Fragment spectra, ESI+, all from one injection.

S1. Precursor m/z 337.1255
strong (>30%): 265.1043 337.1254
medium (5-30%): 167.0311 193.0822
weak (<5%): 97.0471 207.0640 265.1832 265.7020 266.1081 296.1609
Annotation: C15H22NaO7+; most likely C15H22O7 as [M+Na]+. No structure assigned. Estimated probability 0.97. RT = 2.1 min.
Assigned peaks: 337.1254 C15H22NaO7+ precursor; 193.0822 C9H14NaO3+ (loss of C6H8O4); 167.0311 C6H8NaO4+ (loss of C9H14O3)

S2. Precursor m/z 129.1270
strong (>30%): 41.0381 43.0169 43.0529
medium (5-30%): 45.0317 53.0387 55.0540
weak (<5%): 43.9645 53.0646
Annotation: C8H17O+; most likely C8H16O as [M+H]+. No structure assigned. Estimated probability 0.97. RT = 2.3 min.
Structure candidates for C8H16O [M+H]+, most likely first: octan-3-one, CCCCCC(=O)CC: 21%; 2-Octanone, CCCCCCC(C)=O: 9%; Octanal, CCCCCCCC=O: 6%; 6-Methylheptan-2-one, CC(=O)CCCC(C)C: 4%; 3-Methylheptan-2-one, CCCCC(C)C(C)=O: 3%; something else: 57%
Assigned peaks: 55.0540 C4H7+ (loss of C4H10O); 53.0387 C4H5+ (loss of C4H12O); 43.0529 C3H7+ (loss of C5H10O); 43.0169 C2H3O+ (loss of C6H14); 41.0381 C3H5+ (loss of C5H12O)

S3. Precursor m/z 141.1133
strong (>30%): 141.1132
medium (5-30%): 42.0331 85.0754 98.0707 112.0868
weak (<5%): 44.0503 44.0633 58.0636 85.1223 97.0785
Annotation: [M+H]+, C6H12N4, C1N2CN3CN1CN(C2)C3, Methenamine [level 2] No standard was run, so an isomer is possible. Belongs to Organoheterocyclic compounds / Triazinanes. RT = 9.8 min.
Assigned peaks: 141.1132 C6H13N4+ precursor; 112.0868 C5H10N3+ (loss of CH3N); 98.0707 C4H8N3+ (loss of C2H5N); 85.0754 C4H9N2+ (loss of C2H4N2); 44.0503 C2H6N+ (loss of C4H7N3); 42.0331 C2H4N+ (loss of C4H9N3)

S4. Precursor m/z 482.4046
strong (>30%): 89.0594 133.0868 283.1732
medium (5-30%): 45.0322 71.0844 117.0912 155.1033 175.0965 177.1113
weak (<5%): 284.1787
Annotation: C25H56NO7+; most likely C25H52O7 as [M+NH4]+. No structure assigned. Likely class: Organooxygen compounds. Estimated probability 0.91. RT = 7.3 min.
Structure candidates for C25H52O7 [M+NH4]+, most likely first: CCCCCCCCCCCCCOCCOCCOCCOCCOCCOCCO: 28%; CCCCCCCCCCCC(C)OCCOCCOCCOCCOCCOCCO (in silico): 6%; something else: 66%
Assigned peaks: 283.1732 C12H27O7+ (loss of C13H29N); 175.0965 C8H15O4+; 117.0912 C6H13O2+; 71.0844 C5H11+; 45.0322 C2H5O+

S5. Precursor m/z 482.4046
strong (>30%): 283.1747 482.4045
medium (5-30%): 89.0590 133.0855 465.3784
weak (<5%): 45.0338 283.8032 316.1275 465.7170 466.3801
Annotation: C25H56NO7+; most likely C25H52O7 as [M+NH4]+. No structure assigned. Likely class: Organooxygen compounds. Estimated probability 0.93. RT = 4.0 min.
Structure candidates for C25H52O7 [M+NH4]+, most likely first: CCCCCCCCCCCCCOCCOCCOCCOCCOCCOCCO: 20%; CCCCCCCCCCCC(C)OCCOCCOCCOCCOCCOCCO (in silico): 10%; something else: 70%
Assigned peaks: 482.4045 C25H56NO7+ precursor; 465.3784 C25H53O7+ (loss of NH3); 283.1747 C12H27O7+ (loss of C13H29N)

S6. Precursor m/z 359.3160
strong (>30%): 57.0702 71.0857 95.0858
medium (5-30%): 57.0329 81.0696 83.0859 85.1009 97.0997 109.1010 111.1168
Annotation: MG 18:0, C21H42O4, [M+H]+ (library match). The spectrum gives chain length, not branching or attachment site. Belongs to monoacylglycerol. RT = 5.2 min.
Assigned peaks: 111.1168 C8H15+; 109.1010 C8H13+; 97.0997 C7H13+; 95.0858 C7H11+; 85.1009 C6H13+; 83.0859 C6H11+; 81.0696 C6H9+; 71.0857 C5H11+; 57.0702 C4H9+; 57.0329 C3H5O+

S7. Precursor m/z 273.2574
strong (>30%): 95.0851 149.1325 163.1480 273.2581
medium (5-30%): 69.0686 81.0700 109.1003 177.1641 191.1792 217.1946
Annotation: Ion formula C20H33+; adduct and structure open. Estimated probability 1.00. RT = 5.1 min.
Assigned peaks: 273.2581 C20H33+ precursor; 217.1946 C16H25+ (loss of C4H8); 191.1792 C14H23+ (loss of C6H10); 177.1641 C13H21+ (loss of C7H12); 163.1480 C12H19+ (loss of C8H14); 149.1325 C11H17+ (loss of C9H16); 109.1003 C8H13+ (loss of C12H20); 95.0851 C7H11+ (loss of C13H22); 81.0700 C6H9+ (loss of C14H24); 69.0686 C5H9+

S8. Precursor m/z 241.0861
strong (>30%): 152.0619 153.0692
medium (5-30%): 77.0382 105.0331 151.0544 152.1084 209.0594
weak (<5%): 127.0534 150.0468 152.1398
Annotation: Level 2: Methyl 2-benzoylbenzoate | C15H12O3 | [M+H]+ | COC(=O)c1ccccc1C(=O)c1ccccc1. RT = 2.2 min.
Assigned peaks: 209.0594 C14H9O2+ (loss of CH4O); 153.0692 C12H9+ (loss of C3H4O3); 152.0619 C12H8+•; 151.0544 C12H7+ (loss of C3H6O3); 127.0534 C10H7+ (loss of C5H6O3); 105.0331 C7H5O+ benzoyl; 77.0382 C6H5+ phenyl

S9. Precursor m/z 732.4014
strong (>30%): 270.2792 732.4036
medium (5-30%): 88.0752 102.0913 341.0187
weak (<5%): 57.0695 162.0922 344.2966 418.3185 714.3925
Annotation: Best formula C43H50FN7O3 as [M+H]+; not identified further. RT = 3.4 min.
Assigned peaks: 732.4036 C43H51FN7O3+ precursor; 714.3925 C43H49FN7O2+ (loss of H2O); 270.2792 C17H36NO+; 102.0913 C5H12NO+; 88.0752 C4H10NO+; 57.0695 C4H9+

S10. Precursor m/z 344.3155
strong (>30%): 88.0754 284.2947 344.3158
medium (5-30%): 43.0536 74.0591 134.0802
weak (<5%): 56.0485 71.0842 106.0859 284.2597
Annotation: C20H42NO3+; most likely C20H41NO3 as [M+H]+. No structure assigned. Estimated probability 0.92. RT = 1.8 min.
Assigned peaks: 344.3158 C20H42NO3+ precursor; 284.2947 C18H38NO+ (loss of C2H4O2); 134.0802 C5H12NO3+; 106.0859 C4H12NO2+; 88.0754 C4H10NO+; 74.0591 C3H8NO+; 43.0536 C3H7+

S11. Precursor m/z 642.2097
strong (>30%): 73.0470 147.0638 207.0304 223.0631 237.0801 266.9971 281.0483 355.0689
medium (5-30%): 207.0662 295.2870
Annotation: Not annotated. RT = 6.8 min

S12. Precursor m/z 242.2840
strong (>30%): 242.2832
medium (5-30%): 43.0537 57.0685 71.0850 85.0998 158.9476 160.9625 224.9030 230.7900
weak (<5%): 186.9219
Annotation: Ion formula C16H36N+; adduct and structure open. Likely class: Organonitrogen compounds. Estimated probability 1.00. RT = 2.8 min.
Assigned peaks: 242.2832 C16H36N+ precursor; 85.0998 C6H13+ (loss of C10H23N); 71.0850 C5H11+ (loss of C11H25N); 57.0685 C4H9+ (loss of C12H27N); 43.0537 C3H7+ (loss of C13H29N)

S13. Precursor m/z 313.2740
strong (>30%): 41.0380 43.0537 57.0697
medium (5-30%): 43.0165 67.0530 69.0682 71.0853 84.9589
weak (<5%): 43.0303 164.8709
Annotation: Ion formula C19H37O3+; adduct and structure open. Estimated probability 0.99. RT = 4.3 min.
Assigned peaks: 71.0853 C5H11+; 67.0530 C5H7+; 57.0697 C4H9+; 43.0537 C3H7+; 41.0380 C3H5+

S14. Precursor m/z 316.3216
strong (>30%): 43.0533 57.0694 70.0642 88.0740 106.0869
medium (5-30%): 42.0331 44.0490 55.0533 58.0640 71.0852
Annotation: C19H42NO2+; most likely C19H41NO2 as [M+H]+. No structure assigned. Likely class: Organonitrogen compounds. Estimated probability 0.93. RT = 2.0 min.
Structure candidates for C19H41NO2 [M+H]+, most likely first: 2-[2-hydroxyethyl(pentadecyl)amino]ethanol, CCCCCCCCCCCCCCCN(CCO)CCO: 44%; 2-[2-hydroxyethyl(13-methyltetradecyl)amino]ethanol, CC(C)CCCCCCCCCCCCN(CCO)CCO: 4%; something else: 52%
Assigned peaks: 106.0869 C4H12NO2+; 71.0852 C5H11+; 70.0642 C4H8N+; 58.0640 C3H8N+; 57.0694 C4H9+; 55.0533 C4H7+; 44.0490 C2H6N+; 43.0533 C3H7+; 42.0331 C2H4N+

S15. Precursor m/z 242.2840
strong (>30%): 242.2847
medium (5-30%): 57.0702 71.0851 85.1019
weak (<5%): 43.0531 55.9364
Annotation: Ion formula C16H36N+; adduct and structure open. Likely class: Organonitrogen compounds. Estimated probability 1.00. RT = 5.0 min.
Assigned peaks: 242.2847 C16H36N+ precursor; 85.1019 C6H13+ (loss of C10H23N); 71.0851 C5H11+ (loss of C11H25N); 57.0702 C4H9+ (loss of C12H27N); 43.0531 C3H7+ (loss of C13H29N)

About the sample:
Run details: run type: blank
Title: Thapsia Chemical Defense
